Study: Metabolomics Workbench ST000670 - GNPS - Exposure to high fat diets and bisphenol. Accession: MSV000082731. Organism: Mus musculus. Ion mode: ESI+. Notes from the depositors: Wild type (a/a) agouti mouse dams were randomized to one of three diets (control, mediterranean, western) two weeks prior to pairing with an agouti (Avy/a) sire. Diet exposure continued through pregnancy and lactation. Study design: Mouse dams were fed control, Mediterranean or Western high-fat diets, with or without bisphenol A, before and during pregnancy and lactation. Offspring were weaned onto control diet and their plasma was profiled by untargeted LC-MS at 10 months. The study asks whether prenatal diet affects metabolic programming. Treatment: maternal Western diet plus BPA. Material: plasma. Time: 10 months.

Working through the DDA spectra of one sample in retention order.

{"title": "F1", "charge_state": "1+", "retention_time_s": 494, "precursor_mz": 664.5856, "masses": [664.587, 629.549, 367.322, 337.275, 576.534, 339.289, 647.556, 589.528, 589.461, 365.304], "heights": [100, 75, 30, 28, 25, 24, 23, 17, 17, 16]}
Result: Composition C41H78NO5+; not identified further. Likely class: Glycerolipids. Confidence 1.00.
Peak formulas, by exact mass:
  337.275 = C21H37O3+
  339.289 = C21H39O3+
  365.304 = C23H41O3+
  367.322 = C23H43O3+
  576.534 = C37H70NO3+
  629.549 = C41H73O4+
  664.587 = precursor

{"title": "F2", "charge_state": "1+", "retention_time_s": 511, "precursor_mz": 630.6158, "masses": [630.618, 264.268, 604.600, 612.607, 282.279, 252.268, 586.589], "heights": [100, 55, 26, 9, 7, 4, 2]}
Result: Composition C42H80NO2+; not identified further. Confidence 1.00.
Peak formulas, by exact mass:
  252.268 = C17H34N+
  264.268 = C18H34N+
  282.279 = C18H36NO+
  586.589 = C40H76NO+
  604.600 = C40H78NO2+
  612.607 = C42H78NO+
  630.618 = precursor

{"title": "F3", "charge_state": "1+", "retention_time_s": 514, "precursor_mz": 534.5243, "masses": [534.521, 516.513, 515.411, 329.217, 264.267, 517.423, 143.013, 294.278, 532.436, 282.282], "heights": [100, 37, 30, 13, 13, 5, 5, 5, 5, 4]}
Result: Head-group and chain ions give ceramide: Cer 18:1;O2/17:0, C35H69NO3, [M+H-H2O]+.
Peak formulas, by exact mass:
  264.267 = C18H34N+
  294.278 = C19H36NO+
  516.513 = C35H66NO+
  534.521 = precursor

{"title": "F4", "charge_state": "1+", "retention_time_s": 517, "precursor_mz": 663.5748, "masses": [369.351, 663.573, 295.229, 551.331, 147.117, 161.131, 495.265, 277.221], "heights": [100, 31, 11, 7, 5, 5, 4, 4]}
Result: Likely formula C45H74O3 ([M+H]+, ion C45H75O3+). Confidence 0.91.
Peak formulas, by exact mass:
  147.117 = C11H15+
  369.351 = C27H45+
  663.573 = precursor

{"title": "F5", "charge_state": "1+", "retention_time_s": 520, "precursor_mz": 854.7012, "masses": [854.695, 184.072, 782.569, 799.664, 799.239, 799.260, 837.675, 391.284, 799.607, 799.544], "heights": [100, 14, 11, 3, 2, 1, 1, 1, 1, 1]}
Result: [M+H]+ of PC O-42:3, C50H96NO7P (rule-based lipid annotation).
Peak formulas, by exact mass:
  184.072 = C5H15NO4P+
  391.284 = C24H39O4+
  837.675 = C50H94O7P+
  854.695 = precursor

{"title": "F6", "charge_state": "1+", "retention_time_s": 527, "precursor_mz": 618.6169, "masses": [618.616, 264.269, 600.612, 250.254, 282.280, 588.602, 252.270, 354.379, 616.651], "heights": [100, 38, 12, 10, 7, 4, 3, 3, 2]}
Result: Composition C41H80NO2+; not identified further. Confidence 1.00.
Peak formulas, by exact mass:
  250.254 = C17H32N+
  252.270 = C17H34N+
  264.269 = C18H34N+
  282.280 = C18H36NO+
  618.616 = precursor

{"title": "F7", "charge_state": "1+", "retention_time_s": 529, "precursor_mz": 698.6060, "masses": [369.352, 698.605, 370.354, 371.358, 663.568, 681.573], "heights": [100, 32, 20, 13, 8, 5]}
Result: Likely formula C45H76O4 ([M+NH4]+, ion C45H80NO4+). Likely class: Steroids and steroid derivatives. Confidence 0.93.
Peak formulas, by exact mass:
  369.352 = C27H45+
  663.568 = C45H75O3+
  698.605 = precursor

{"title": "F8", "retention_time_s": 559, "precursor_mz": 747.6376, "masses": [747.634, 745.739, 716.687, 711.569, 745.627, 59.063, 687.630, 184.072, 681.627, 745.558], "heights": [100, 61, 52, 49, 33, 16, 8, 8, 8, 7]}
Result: Unassigned.

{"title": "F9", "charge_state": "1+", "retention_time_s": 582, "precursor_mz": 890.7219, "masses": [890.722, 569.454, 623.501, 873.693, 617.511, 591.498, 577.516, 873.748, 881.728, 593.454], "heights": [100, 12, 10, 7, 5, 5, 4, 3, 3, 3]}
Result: Level 3: TG 54:9 | C57H92O6 | [M+NH4]+.
Peak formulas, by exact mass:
  569.454 = C37H61O4+
  577.516 = C37H69O4+
  591.498 = C37H67O5+
  593.454 = C39H61O4+
  617.511 = C39H69O5+
  623.501 = C41H67O4+
  873.693 = C57H93O6+
  890.722 = precursor

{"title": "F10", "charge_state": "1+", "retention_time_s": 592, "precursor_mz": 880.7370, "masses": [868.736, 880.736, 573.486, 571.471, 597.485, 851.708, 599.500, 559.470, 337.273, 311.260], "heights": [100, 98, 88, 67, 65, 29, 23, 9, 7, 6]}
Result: Composition C56H98NO6+; not identified further. Confidence 0.92.
Peak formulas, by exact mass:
  311.260 = C19H35O3+
  337.273 = C21H37O3+
  559.470 = C36H63O4+
  571.471 = C37H63O4+
  573.486 = C37H65O4+
  597.485 = C39H65O4+
  599.500 = C39H67O4+
  851.708 = C55H95O6+
  880.736 = precursor

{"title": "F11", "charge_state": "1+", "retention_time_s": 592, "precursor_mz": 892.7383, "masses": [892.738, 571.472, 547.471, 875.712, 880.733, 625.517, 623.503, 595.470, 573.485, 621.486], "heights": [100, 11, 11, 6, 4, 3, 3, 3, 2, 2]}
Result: Composition C57H98NO6+; not identified further. Confidence 0.99.
Peak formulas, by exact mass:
  547.471 = C35H63O4+
  571.472 = C37H63O4+
  573.485 = C37H65O4+
  595.470 = C39H63O4+
  621.486 = C41H65O4+
  623.503 = C41H67O4+
  625.517 = C41H69O4+
  875.712 = C57H95O6+
  892.738 = precursor

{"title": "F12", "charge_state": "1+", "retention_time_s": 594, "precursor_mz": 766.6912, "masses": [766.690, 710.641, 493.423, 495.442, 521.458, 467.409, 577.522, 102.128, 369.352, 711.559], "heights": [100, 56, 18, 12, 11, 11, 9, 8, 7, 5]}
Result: Composition C47H92NO6+; not identified further. Confidence 0.95.
Peak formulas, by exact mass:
  369.352 = C27H45+
  467.409 = C29H55O4+
  493.423 = C31H57O4+
  495.442 = C31H59O4+
  521.458 = C33H61O4+
  577.522 = C37H69O4+
  766.690 = precursor

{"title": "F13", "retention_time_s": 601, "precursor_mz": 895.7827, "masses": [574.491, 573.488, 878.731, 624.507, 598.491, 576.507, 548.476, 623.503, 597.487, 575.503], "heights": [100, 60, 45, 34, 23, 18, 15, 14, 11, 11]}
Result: No confident match or formula.

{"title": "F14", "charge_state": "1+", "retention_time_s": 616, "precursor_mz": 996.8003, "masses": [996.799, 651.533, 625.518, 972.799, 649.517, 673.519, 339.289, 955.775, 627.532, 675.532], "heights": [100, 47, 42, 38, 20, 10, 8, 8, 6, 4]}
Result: Composition C65H106NO6+; not identified further. Likely class: Glycerolipids. Confidence 0.91.
Peak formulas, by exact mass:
  339.289 = C21H39O3+
  625.518 = C41H69O4+
  627.532 = C41H71O4+
  649.517 = C43H69O4+
  651.533 = C43H71O4+
  673.519 = C45H69O4+
  675.532 = C45H71O4+
  955.775 = C63H103O6+
  996.799 = precursor

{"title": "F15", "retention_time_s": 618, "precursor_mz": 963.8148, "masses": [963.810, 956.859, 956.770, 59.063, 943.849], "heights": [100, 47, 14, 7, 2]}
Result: Not annotated.

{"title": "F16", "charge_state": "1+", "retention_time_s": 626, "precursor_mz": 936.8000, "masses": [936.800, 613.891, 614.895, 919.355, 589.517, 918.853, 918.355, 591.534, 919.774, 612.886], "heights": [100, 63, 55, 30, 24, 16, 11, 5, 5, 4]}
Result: Level 3: TG 57:7 | C60H102O6 | [M+NH4]+.
Peak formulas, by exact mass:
  589.517 = C38H69O4+
  591.534 = C38H71O4+
  919.774 = C60H103O6+
  936.800 = precursor

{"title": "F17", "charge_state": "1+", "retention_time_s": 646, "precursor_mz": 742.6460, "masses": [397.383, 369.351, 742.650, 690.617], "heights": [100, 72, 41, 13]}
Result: Fragments are those of a cholesteryl ester. Mass fits CE 24:6, C51H80O2, as [M+NH4]+. The chain is known only by its carbons and double bonds.
Peak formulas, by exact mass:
  369.351 = C27H45+
  397.383 = C29H49+
  690.617 = C47H80NO2+
  742.650 = precursor

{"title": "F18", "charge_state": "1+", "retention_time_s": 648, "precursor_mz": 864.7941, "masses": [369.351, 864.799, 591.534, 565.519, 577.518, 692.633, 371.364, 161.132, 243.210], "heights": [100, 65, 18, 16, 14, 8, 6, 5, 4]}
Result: Likely formula C54H102O6 ([M+NH4]+, ion C54H106NO6+). Likely class: Glycerolipids. Confidence 0.94.
Peak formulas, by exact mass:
  161.132 = C12H17+
  243.210 = C18H27+
  369.351 = C27H45+
  565.519 = C36H69O4+
  577.518 = C37H69O4+
  591.534 = C38H71O4+
  864.799 = precursor

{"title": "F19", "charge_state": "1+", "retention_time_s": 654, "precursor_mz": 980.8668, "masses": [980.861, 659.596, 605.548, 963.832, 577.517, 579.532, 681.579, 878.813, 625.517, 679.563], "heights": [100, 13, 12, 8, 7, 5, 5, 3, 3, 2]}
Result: Composition C63H114NO6+; not identified further. Confidence 0.98.
Peak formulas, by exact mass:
  577.517 = C37H69O4+
  579.532 = C37H71O4+
  605.548 = C39H73O4+
  625.517 = C41H69O4+
  659.596 = C43H79O4+
  679.563 = C45H75O4+
  681.579 = C45H77O4+
  963.832 = C63H111O6+
  980.861 = precursor

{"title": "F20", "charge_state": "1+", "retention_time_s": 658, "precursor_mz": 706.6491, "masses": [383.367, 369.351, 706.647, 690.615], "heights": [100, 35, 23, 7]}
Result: Composition C48H84NO2+; not identified further. Likely class: Steroids and steroid derivatives. Confidence 1.00.
Peak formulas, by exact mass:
  369.351 = C27H45+
  383.367 = C28H47+
  690.615 = C47H80NO2+
  706.647 = precursor

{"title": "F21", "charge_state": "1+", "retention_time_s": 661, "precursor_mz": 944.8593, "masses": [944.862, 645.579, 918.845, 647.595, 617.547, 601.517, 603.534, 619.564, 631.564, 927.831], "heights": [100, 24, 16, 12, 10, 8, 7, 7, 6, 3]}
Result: Composition C60H114NO6+; not identified further. Likely class: Glycerolipids. Confidence 0.99.
Peak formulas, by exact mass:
  601.517 = C39H69O4+
  603.534 = C39H71O4+
  617.547 = C40H73O4+
  619.564 = C40H75O4+
  631.564 = C41H75O4+
  645.579 = C42H77O4+
  647.595 = C42H79O4+
  918.845 = C58H112NO6+
  944.862 = precursor

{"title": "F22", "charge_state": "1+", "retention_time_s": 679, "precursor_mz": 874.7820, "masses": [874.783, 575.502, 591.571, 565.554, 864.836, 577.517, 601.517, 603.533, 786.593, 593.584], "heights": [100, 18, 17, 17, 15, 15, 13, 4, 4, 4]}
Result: Level 3: TG 52:3 | C55H100O6 | [M+NH4]+. Sum composition; the individual chains are not resolved.
Peak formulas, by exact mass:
  565.554 = C37H73O3+
  575.502 = C37H67O4+
  577.517 = C37H69O4+
  591.571 = C39H75O3+
  593.584 = C39H77O3+
  601.517 = C39H69O4+
  603.533 = C39H71O4+
  874.783 = precursor

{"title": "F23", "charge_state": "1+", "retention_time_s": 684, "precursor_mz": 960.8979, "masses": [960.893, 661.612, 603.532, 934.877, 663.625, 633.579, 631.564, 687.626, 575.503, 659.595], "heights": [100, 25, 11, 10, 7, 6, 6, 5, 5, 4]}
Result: Composition C61H118NO6+; not identified further. Confidence 1.00.
Peak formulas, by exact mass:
  575.503 = C37H67O4+
  603.532 = C39H71O4+
  631.564 = C41H75O4+
  633.579 = C41H77O4+
  659.595 = C43H79O4+
  661.612 = C43H81O4+
  663.625 = C43H83O4+
  687.626 = C45H83O4+
  934.877 = C59H116NO6+
  960.893 = precursor

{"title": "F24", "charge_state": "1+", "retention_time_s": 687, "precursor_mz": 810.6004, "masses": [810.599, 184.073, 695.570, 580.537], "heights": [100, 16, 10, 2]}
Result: Likely formula C46H84NO8P ([M+H]+, ion C46H85NO8P+). Likely class: Glycerophospholipids. Confidence 0.95.
Peak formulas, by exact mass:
  184.073 = C5H15NO4P+
  695.570 = C42H80O5P+
  810.599 = precursor

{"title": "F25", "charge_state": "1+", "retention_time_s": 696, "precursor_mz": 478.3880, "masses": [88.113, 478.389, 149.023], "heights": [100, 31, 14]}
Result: Composition C29H52NO4+; not identified further. Confidence 0.94.
Peak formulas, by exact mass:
  88.113 = C5H14N+
  149.023 = C8H5O3+
  478.389 = precursor

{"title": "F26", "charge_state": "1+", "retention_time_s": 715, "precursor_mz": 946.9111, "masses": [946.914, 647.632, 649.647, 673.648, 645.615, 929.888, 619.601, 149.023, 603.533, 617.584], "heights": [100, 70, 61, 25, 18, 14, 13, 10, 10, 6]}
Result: Tentative composition C61H120NO5+.
Peak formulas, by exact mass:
  149.023 = C8H5O3+
  617.584 = C41H77O3+
  619.601 = C41H79O3+
  645.615 = C43H81O3+
  647.632 = C43H83O3+
  649.647 = C43H85O3+
  673.648 = C45H85O3+
  929.888 = C61H117O5+
  946.914 = precursor
